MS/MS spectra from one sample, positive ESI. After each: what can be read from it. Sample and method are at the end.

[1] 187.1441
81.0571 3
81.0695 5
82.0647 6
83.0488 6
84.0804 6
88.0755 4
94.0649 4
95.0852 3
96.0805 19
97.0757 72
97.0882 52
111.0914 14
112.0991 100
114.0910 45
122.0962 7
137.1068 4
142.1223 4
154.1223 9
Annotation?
C9H19N2O2+; most likely C9H18N2O2 as [M+H]+. No structure assigned. RT = 4.5 min.
Fragment ions: 142.1223 C8H16NO+ (CH3NO lost) | 137.1068 C8H13N2+ (CH6O2 lost) | 122.0962 C8H12N+ (CH7NO2 lost) | 114.0910 C6H12NO+ (C3H7NO lost) | 111.0914 C6H11N2+ (C3H8O2 lost) | 97.0757 C5H9N2+ (C4H10O2 lost) | 96.0805 C6H10N+ (C3H9NO2 lost) | 84.0804 C5H10N+ | 83.0488 C5H7O+ | 82.0647 C5H8N+ | 81.0695 C6H9+

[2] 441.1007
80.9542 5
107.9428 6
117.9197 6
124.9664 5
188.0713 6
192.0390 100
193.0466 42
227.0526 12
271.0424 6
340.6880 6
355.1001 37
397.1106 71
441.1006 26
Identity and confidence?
C17H22NaO12+; most likely C17H22O12 as [M+Na]+. No structure assigned. Class: Organooxygen compounds. RT = 5.7 min.
Fragment ions: 441.1006 C17H22NaO12+ (precursor) | 271.0424 C9H12NaO8+ | 227.0526 C8H12NaO6+ | 193.0466 C8H10NaO4+ | 192.0390 C8H9NaO4+•
Possible structures for C17H22O12 [M+Na]+ (probability): COc1cc(O)cc(OC)c1OC1OC(COC(=O)CC(=O)O)C(O)C(O)C1O (in silico) 0.13 | COc1cc(OC2OC(COC(=O)CC(=O)O)C(O)C(O)C2O)cc(OC)c1O (in silico) 0.11 | other 0.76

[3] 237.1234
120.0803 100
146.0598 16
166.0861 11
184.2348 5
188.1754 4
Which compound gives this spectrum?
C12H17N2O3+; most likely C12H16N2O3 as [M+H]+. No structure assigned. Class: Carboxylic acids and derivatives. RT = 5.6 min.
Fragment ions: 166.0861 C9H12NO2+ (C3H5NO lost) | 146.0598 C9H8NO+ (C3H9NO2 lost) | 120.0803 C8H10N+
Possible structures for C12H16N2O3 [M+H]+ (probability): 2-(ethylcarbamoylamino)-3-phenylpropanoic acid, CCNC(=O)NC(Cc1ccccc1)C(=O)O 0.14 | Ala-phe, CC(N)C(=O)NC(Cc1ccccc1)C(=O)O 0.11 | beta-Ala-Phe, NCCC(=O)NC(Cc1ccccc1)C(=O)O 0.05 | other 0.70

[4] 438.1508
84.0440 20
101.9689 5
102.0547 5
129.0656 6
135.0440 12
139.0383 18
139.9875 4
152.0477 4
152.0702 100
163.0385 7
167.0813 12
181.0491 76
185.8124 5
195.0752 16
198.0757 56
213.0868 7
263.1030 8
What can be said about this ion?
The ion is C19H24N3O9+. Class: Polypeptides. RT = 5.0 min.
Fragment ions: 213.0868 C9H13N2O4+ | 198.0757 C9H12NO4+ | 195.0752 C9H11N2O3+ | 181.0491 C9H9O4+ | 167.0813 C8H11N2O2+ | 163.0385 C9H7O3+ | 152.0702 C8H10NO2+ | 139.0383 C7H7O3+ | 135.0440 C8H7O2+ | 129.0656 C5H9N2O2+ | 102.0547 C4H8NO2+ | 84.0440 C4H6NO+

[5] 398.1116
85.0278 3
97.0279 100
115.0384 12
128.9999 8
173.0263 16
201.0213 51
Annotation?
Ion formula probably C14H24NO10S+. RT = 5.3 min.
Fragment ions: 201.0213 C8H9O4S+ | 173.0263 C7H9O3S+ | 128.9999 C5H5O2S+ | 115.0384 C5H7O3+ | 97.0279 C5H5O2+

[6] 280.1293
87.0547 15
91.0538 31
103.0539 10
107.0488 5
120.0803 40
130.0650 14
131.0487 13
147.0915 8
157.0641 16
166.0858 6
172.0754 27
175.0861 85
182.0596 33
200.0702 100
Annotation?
[M+H]+ of C13H17N3O4. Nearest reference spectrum asparaginyl-phenylalanine, NC(=O)CC(N)C(=O)NC(Cc1ccccc1)C(=O)O; the fit is partial, so an isomer is as likely. Class: Organic acids and derivatives > Carboxylic acids and derivatives. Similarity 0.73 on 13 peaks. RT = 5.4 min.
Fragment ions: 200.0702 C12H10NO2+ (CH8N2O2 lost) | 182.0596 C12H8NO+ (CH10N2O3 lost) | 175.0861 C10H11N2O+ | 172.0754 C11H10NO+ | 166.0858 C9H12NO2+ | 157.0641 C11H9O+ | 131.0487 C9H7O+ | 130.0650 C9H8N+ | 120.0803 C8H10N+ | 107.0488 C7H7O+ | 103.0539 C8H7+ | 91.0538 C7H7+ | 87.0547 C3H7N2O+

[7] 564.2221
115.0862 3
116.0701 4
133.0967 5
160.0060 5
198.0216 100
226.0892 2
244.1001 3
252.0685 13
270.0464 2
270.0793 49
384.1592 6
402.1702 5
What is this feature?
No annotation. RT = 5.4 min

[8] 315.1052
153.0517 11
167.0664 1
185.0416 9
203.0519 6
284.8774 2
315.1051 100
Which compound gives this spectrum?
C12H20NaO8+; most likely C12H20O8 as [M+Na]+. No structure assigned. RT = 4.5 min.
Fragment ions: 315.1051 C12H20NaO8+ (precursor) | 203.0519 C6H12NaO6+ | 185.0416 C6H10NaO5+ | 153.0517 C6H10NaO3+

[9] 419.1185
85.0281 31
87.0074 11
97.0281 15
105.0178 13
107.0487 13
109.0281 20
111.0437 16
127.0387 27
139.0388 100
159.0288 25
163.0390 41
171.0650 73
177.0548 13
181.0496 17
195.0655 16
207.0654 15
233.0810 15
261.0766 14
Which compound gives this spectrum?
C17H23O12+; most likely C17H22O12 as [M+H]+. No structure assigned. Class: Organooxygen compounds. RT = 6.2 min.
Fragment ions: 233.0810 C13H13O4+ | 207.0654 C11H11O4+ | 195.0655 C10H11O4+ | 181.0496 C9H9O4+ | 177.0548 C10H9O3+ | 171.0650 C8H11O4+ | 163.0390 C9H7O3+ | 159.0288 C6H7O5+ | 139.0388 C7H7O3+ | 127.0387 C6H7O3+ | 111.0437 C6H7O2+ | 109.0281 C6H5O2+ | 107.0487 C7H7O+ | 105.0178 C3H5O4+ | 97.0281 C5H5O2+ | 87.0074 C3H3O3+ | 85.0281 C4H5O2+
Possible structures for C17H22O12 [M+H]+ (probability): COc1cc(OC2OC(COC(=O)CC(=O)O)C(O)C(O)C2O)cc(OC)c1O (in silico) 0.15 | other 0.85

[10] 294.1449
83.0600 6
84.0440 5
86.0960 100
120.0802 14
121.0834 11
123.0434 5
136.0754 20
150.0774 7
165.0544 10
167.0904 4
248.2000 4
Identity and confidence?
The ion is C14H20N3O4+. Class: Carboxylic acids and derivatives. RT = 5.4 min.
Fragment ions: 165.0544 C9H9O3+ | 136.0754 C8H10NO+ | 123.0434 C7H7O2+ | 120.0802 C8H10N+ | 86.0960 C5H12N+ | 84.0440 C4H6NO+ | 83.0600 C4H7N2+

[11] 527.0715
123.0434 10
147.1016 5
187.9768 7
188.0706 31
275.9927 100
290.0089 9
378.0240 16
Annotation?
Unassigned. RT = 5.7 min

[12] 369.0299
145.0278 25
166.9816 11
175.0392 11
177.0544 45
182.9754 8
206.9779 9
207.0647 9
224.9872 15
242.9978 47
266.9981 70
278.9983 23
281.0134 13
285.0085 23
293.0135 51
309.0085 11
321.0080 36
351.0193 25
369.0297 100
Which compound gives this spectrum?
Precursor ion composition C11H13O14+; no structure assigned. RT = 5.8 min.
Fragment ions: 369.0297 C11H13O14+ (precursor) | 351.0193 C11H11O13+ (H2O lost) | 321.0080 C10H9O12+ (CH4O2 lost) | 309.0085 C9H9O12+ (C2H4O2 lost) | 293.0135 C9H9O11+ (C2H4O3 lost) | 285.0085 C7H9O12+ (C4H4O2 lost) | 281.0134 C8H9O11+ (C3H4O3 lost) | 278.9983 C8H7O11+ (C3H6O3 lost) | 266.9981 C7H7O11+ | 242.9978 C5H7O11+ | 224.9872 C5H5O10+ | 166.9816 C3H3O8+ | 145.0278 C9H5O2+

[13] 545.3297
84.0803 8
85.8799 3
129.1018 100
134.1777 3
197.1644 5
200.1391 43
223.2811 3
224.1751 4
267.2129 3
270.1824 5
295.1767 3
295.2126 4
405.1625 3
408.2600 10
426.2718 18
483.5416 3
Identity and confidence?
C24H45N6O8+; most likely C24H44N6O8 as [M+H]+. No structure assigned. Class: Carboxylic acids and derivatives. RT = 6.2 min.
Fragment ions: 408.2600 C20H34N5O4+ | 224.1751 C12H22N3O+ | 200.1391 C9H18N3O2+ | 197.1644 C11H21N2O+ | 129.1018 C6H13N2O+ | 84.0803 C5H10N+

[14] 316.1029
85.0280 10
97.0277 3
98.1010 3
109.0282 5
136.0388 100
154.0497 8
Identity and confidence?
The ion is C13H18NO8+. RT = 5.4 min.
Fragment ions: 154.0497 C7H8NO3+ | 136.0388 C7H6NO2+ | 109.0282 C6H5O2+ | 85.0280 C4H5O2+

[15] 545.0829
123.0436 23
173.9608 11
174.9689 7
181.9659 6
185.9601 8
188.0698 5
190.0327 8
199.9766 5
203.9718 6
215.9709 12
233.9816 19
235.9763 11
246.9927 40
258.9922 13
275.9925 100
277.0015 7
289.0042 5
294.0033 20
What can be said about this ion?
Unassigned. RT = 5.8 min

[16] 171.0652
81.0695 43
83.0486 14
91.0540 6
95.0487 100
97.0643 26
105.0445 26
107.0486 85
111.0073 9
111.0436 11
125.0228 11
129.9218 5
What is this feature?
C8H11O4+; most likely C8H10O4 as [M+H]+. No structure assigned. RT = 6.3 min.
Fragment ions: 125.0228 C6H5O3+ (C2H6O lost) | 111.0436 C6H7O2+ (C2H4O2 lost) | 111.0073 C5H3O3+ (C3H8O lost) | 107.0486 C7H7O+ (CH2O2 + H2O lost) | 97.0643 C6H9O+ (C2H2O3 lost) | 95.0487 C6H7O+ (C2H4O3 lost) | 91.0540 C7H7+ (CH4O4 lost) | 83.0486 C5H7O+ (C3H4O3 lost) | 81.0695 C6H9+ (C2H2O4 lost)
Possible structures for C8H10O4 [M+H]+ (probability): 1,6-dihydroxy-5-methylcyclohexa-2,4-dienecarboxylic acid, CC1=CC=CC(O)(C(=O)O)C1O 0.07 | 5,6-dihydroxy-3a,4,5,6-tetrahydro-3H-2-benzofuran-1-one, O=C1OCC2CC(O)C(O)C=C12 0.04 | 5-hydroxy-4,10-dioxatricyclo[5.2.1.02,6]decan-3-one, O=C1OC(O)C2C3CCC(O3)C12 0.03 | other 0.86

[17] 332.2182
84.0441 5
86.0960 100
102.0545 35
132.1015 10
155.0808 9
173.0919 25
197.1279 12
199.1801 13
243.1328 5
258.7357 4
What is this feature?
C15H30N3O5+; most likely C15H29N3O5 as [M+H]+. No structure assigned. RT = 5.7 min.
Fragment ions: 243.1328 C11H19N2O4+ (C4H11NO lost) | 199.1801 C11H23N2O+ | 197.1279 C10H17N2O2+ | 173.0919 C7H13N2O3+ | 155.0808 C7H11N2O2+ | 132.1015 C6H14NO2+ | 102.0545 C4H8NO2+ | 86.0960 C5H12N+ | 84.0441 C4H6NO+

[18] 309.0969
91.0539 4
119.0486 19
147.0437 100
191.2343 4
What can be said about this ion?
The ion is C15H17O7+. Class: Cinnamic acids and derivatives. RT = 5.8 min.
Fragment ions: 147.0437 C9H7O2+ | 119.0486 C8H7O+

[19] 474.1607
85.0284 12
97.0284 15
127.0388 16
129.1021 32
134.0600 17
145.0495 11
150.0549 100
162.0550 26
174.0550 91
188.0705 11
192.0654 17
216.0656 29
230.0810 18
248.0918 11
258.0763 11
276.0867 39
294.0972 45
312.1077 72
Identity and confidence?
C20H28NO12+; most likely C20H27NO12 as [M+H]+. No structure assigned. RT = 5.8 min.
Fragment ions: 312.1077 C14H18NO7+ | 294.0972 C14H16NO6+ | 276.0867 C14H14NO5+ | 258.0763 C14H12NO4+ | 248.0918 C13H14NO4+ | 230.0810 C13H12NO3+ | 216.0656 C12H10NO3+ | 192.0654 C10H10NO3+ | 188.0705 C11H10NO2+ | 174.0550 C10H8NO2+ | 162.0550 C9H8NO2+ | 150.0549 C8H8NO2+ | 145.0495 C6H9O4+ | 134.0600 C8H8NO+ | 127.0388 C6H7O3+ | 97.0284 C5H5O2+ | 85.0284 C4H5O2+

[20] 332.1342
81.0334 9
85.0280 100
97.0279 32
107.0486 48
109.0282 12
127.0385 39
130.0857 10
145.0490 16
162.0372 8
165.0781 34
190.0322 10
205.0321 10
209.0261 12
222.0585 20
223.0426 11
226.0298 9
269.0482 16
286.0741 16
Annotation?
The ion is C14H22NO8+. Class: Organooxygen compounds. RT = 4.6 min.
Fragment ions: 165.0781 C9H11NO2+• | 145.0490 C6H9O4+ | 127.0385 C6H7O3+ | 109.0282 C6H5O2+ | 107.0486 C7H7O+ | 97.0279 C5H5O2+ | 85.0280 C4H5O2+ | 81.0334 C5H5O+

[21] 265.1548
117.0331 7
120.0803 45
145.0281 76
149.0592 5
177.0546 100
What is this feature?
C14H20N2O3, seen as [M+H]+; assigned to Feruloylputrescine, COc1cc(C=CC(=O)NCCCCN)ccc1O. Class: Cinnamic acids and derivatives. RT = 6.3 min.
Fragment ions: 177.0546 C10H9O3+ feruloyl acylium | 149.0592 C9H9O2+ | 145.0281 C9H5O2+ | 120.0803 C8H10N+ | 117.0331 C8H5O+
Possible structures for C14H20N2O3 [M+H]+ (probability): Feruloylputrescine, COc1cc(C=CC(=O)NCCCCN)ccc1O 0.99 | other 0.01

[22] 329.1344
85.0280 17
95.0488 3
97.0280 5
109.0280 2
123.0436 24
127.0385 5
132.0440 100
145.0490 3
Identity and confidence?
C14H21N2O7+; most likely C14H17NO7 as [M+NH4]+. No structure assigned. RT = 5.8 min.
Fragment ions: 132.0440 C8H6NO+ | 127.0385 C6H7O3+ | 123.0436 C7H7O2+ | 97.0280 C5H5O2+ | 85.0280 C4H5O2+
Possible structures for C14H17NO7 [M+NH4]+ (probability): Dhurrin, N#CC(OC1OC(CO)C(O)C(O)C1O)c1ccc(O)cc1 0.57 | other 0.43

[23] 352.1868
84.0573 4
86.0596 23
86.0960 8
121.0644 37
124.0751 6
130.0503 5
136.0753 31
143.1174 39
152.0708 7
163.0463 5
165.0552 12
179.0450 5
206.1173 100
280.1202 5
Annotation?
C17H26N3O5+; most likely C17H25N3O5 as [M+H]+. No structure assigned. Class: Carboxylic acids and derivatives. RT = 5.6 min.
Fragment ions: 206.1173 C12H16NO2+ | 179.0450 C8H7N2O3+ | 152.0708 C8H10NO2+ | 143.1174 C7H15N2O+ | 136.0753 C8H10NO+ | 130.0503 C5H8NO3+ | 124.0751 C7H10NO+ | 121.0644 C8H9O+ | 86.0960 C5H12N+ | 86.0596 C4H8NO+
Possible structures for C17H25N3O5 [M+H]+ (probability): NC(CCC(=O)NCCCC(=O)NCCc1ccc(O)cc1)C(=O)O (in silico) 0.22 | other 0.78

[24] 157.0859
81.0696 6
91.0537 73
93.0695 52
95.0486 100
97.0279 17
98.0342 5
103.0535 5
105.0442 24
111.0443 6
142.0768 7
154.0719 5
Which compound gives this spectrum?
The ion is C8H13O3+. RT = 6.1 min.
Fragment ions: 111.0443 C6H7O2+ (C2H6O lost) | 103.0535 C8H7+ (3 H2O lost) | 97.0279 C5H5O2+ (C3H8O lost) | 95.0486 C6H7O+ (C2H6O2 lost) | 93.0695 C7H9+ (CH2O2 + H2O lost) | 91.0537 C7H7+ (CH6O3 lost) | 81.0696 C6H9+ (C2H4O3 lost)

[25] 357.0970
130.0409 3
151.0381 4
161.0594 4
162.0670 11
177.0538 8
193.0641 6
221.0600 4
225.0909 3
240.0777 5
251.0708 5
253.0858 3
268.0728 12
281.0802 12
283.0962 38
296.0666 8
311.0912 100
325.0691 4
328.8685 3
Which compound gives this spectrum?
The ion is C19H17O7+. RT = 5.5 min.
Fragment ions: 311.0912 C18H15O5+ (CH2O2 lost) | 283.0962 C17H15O4+ (C2H2O3 lost) | 281.0802 C17H13O4+ (C2H4O3 lost) | 268.0728 C16H12O4+• | 221.0600 C15H9O2+ | 193.0641 C14H9O+ | 177.0538 C10H9O3+ | 162.0670 C10H10O2+• | 151.0381 C8H7O3+

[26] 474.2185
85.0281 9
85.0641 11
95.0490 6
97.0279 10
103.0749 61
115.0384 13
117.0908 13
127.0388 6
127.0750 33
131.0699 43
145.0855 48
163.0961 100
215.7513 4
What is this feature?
C18H36NO13+; most likely C18H32O13 as [M+NH4]+. No structure assigned. RT = 5.1 min.
Fragment ions: 163.0961 C7H15O4+ | 145.0855 C7H13O3+ | 131.0699 C6H11O3+ | 127.0750 C7H11O2+ | 127.0388 C6H7O3+ | 117.0908 C6H13O2+ | 115.0384 C5H7O3+ | 103.0749 C5H11O2+ | 97.0279 C5H5O2+ | 95.0490 C6H7O+ | 85.0641 C5H9O+ | 85.0281 C4H5O2+

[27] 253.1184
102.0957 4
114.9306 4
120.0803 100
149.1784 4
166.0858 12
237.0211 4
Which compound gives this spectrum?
C12H17N2O4+; most likely C12H16N2O4 as [M+H]+. No structure assigned. RT = 5.2 min.
Fragment ions: 166.0858 C9H12NO2+ (C3H5NO2 lost) | 120.0803 C8H10N+
Possible structures for C12H16N2O4 [M+H]+ (probability): Ser-phe, NC(CO)C(=O)NC(Cc1ccccc1)C(=O)O 0.23 | H-Phe-Ser-OH, NC(Cc1ccccc1)C(=O)NC(CO)C(=O)O 0.07 | other 0.70

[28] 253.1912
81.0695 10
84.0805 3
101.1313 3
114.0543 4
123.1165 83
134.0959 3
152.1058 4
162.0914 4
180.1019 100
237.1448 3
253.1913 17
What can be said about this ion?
C14H25N2O2+; most likely C14H24N2O2 as [M+H]+. No structure assigned. RT = 5.9 min.
Fragment ions: 253.1913 C14H25N2O2+ (precursor) | 180.1019 C10H14NO2+ (C4H11N lost) | 152.1058 C9H14NO+ | 123.1165 C9H15+ | 114.0543 C5H8NO2+ | 81.0695 C6H9+
Possible structures for C14H24N2O2 [M+H]+ (probability): CC1CC(=O)N(C2CC(C)(C)NC(C)(C)C2)C1=O 0.34 | 1-(2,2,6,6-tetramethylpiperidin-4-yl)piperidine-2,6-dione, CC1(C)CC(N2C(=O)CCCC2=O)CC(C)(C)N1 0.15 | other 0.51

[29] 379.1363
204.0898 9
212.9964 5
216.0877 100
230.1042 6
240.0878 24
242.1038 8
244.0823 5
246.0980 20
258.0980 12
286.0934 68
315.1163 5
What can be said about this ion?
C15H19N6O6+; most likely C15H18N6O6 as [M+H]+. No structure assigned. RT = 5.9 min.
Fragment ions: 286.0934 C13H12N5O3+ (C2H7NO3 lost) | 258.0980 C12H12N5O2+ | 246.0980 C11H12N5O2+ | 244.0823 C11H10N5O2+ | 242.1038 C12H12N5O+ | 240.0878 C12H10N5O+ | 216.0877 C10H10N5O+
Possible structures for C15H18N6O6 [M+H]+ (probability): COC(=O)NC(C(=O)O)C(O)Cc1c(C)nc2n(C)c3nc[nH]c3c(=O)n12 (in silico) 0.22 | other 0.78

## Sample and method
Organism: Sorghum bicolor
Acquired on: Orbitrap Fusion
Preparation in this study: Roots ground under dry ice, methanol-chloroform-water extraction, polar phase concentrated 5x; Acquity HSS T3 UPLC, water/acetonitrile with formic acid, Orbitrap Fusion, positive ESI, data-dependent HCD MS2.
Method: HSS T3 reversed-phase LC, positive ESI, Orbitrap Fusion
Strain: accession PI56
Material: root
Dataset: Sorghum Root Metabolomics
Tags: Sorghum, root, plant
MassIVE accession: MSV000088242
